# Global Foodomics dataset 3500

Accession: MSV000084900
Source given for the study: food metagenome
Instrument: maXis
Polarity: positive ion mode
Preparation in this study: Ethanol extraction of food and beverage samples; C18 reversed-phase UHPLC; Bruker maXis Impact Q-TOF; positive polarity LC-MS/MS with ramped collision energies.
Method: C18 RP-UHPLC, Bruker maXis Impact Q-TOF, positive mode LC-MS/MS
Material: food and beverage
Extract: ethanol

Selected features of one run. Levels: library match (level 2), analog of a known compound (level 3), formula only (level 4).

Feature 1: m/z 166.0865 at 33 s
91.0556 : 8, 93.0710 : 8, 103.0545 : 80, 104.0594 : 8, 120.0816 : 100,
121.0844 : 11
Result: Phenylalanine, C9H11NO2, [M+H]+, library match (level 2). SMILES NC(Cc1ccccc1)C(=O)O Regioisomers cannot be ruled out by MS2.
Assigned peaks: 93.0710 = C7H9+ (C2H3NO2 lost); 103.0545 = C8H7+ (CH5NO2 lost); 120.0816 = C8H10N+ phenylalanine immonium

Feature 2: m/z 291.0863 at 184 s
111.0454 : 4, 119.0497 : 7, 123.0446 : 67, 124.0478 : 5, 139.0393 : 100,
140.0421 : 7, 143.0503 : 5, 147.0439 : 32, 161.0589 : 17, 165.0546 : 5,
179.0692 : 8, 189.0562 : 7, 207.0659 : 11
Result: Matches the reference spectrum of epicatechin. Formula C15H14O6, ion [M+H]+, structure Oc1cc(O)c2c(c1)OC(c1ccc(O)c(O)c1)C(O)C2. Could also be 3`,4,4`,5,7-Pentahydroxyflavan (Oc1cc(O)c2c(c1)OC(c1ccc(O)c(O)c1)CC2O).
Assigned peaks: 119.0497 = C8H7O+ (C7H8O5 lost); 123.0446 = C7H7O2+ (C8H8O4 lost); 139.0393 = C7H7O3+ (C8H8O3 lost); 143.0503 = C10H7O+ (C5H8O5 lost); 147.0439 = C9H7O2+ (C6H8O4 lost); 165.0546 = C9H9O3+ (C6H6O3 lost); 207.0659 = C11H11O4+ (C4H4O2 lost)

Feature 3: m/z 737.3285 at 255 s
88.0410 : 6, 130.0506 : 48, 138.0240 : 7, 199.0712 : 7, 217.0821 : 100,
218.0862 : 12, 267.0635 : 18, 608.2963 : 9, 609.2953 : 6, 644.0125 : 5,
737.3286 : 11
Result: Unassigned.

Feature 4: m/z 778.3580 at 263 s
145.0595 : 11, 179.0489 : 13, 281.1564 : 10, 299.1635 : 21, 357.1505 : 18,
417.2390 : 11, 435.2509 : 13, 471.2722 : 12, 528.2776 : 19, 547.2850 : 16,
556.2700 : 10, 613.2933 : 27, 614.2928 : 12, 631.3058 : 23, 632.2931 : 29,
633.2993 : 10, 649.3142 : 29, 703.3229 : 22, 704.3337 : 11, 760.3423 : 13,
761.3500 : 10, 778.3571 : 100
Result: Unassigned.

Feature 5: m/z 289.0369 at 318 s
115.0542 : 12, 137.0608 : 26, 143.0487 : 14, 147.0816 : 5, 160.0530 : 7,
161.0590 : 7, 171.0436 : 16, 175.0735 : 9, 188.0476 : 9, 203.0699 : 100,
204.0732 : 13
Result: Not annotated.

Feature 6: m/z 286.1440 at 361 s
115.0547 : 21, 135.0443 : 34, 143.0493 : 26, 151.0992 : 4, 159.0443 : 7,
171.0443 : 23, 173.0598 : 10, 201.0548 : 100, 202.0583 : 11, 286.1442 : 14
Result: [M+H]+ of Piperine (C17H19NO3); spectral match. c1(C=CC=CC(=O)N2CCCCC2)ccc2c(c1)OCO2.
Assigned peaks: 115.0547 = C9H7+ (C8H13NO3 lost); 135.0443 = C8H7O2+ (C9H13NO lost); 143.0493 = C10H7O+ (C7H13NO2 lost); 159.0443 = C10H7O2+ (C7H13NO lost); 171.0443 = C11H7O2+ (C6H13NO lost); 173.0598 = C11H9O2+ (C6H11NO lost); 201.0548 = C12H9O3+ (C5H11N lost); 286.1442 = C17H20NO3+ precursor
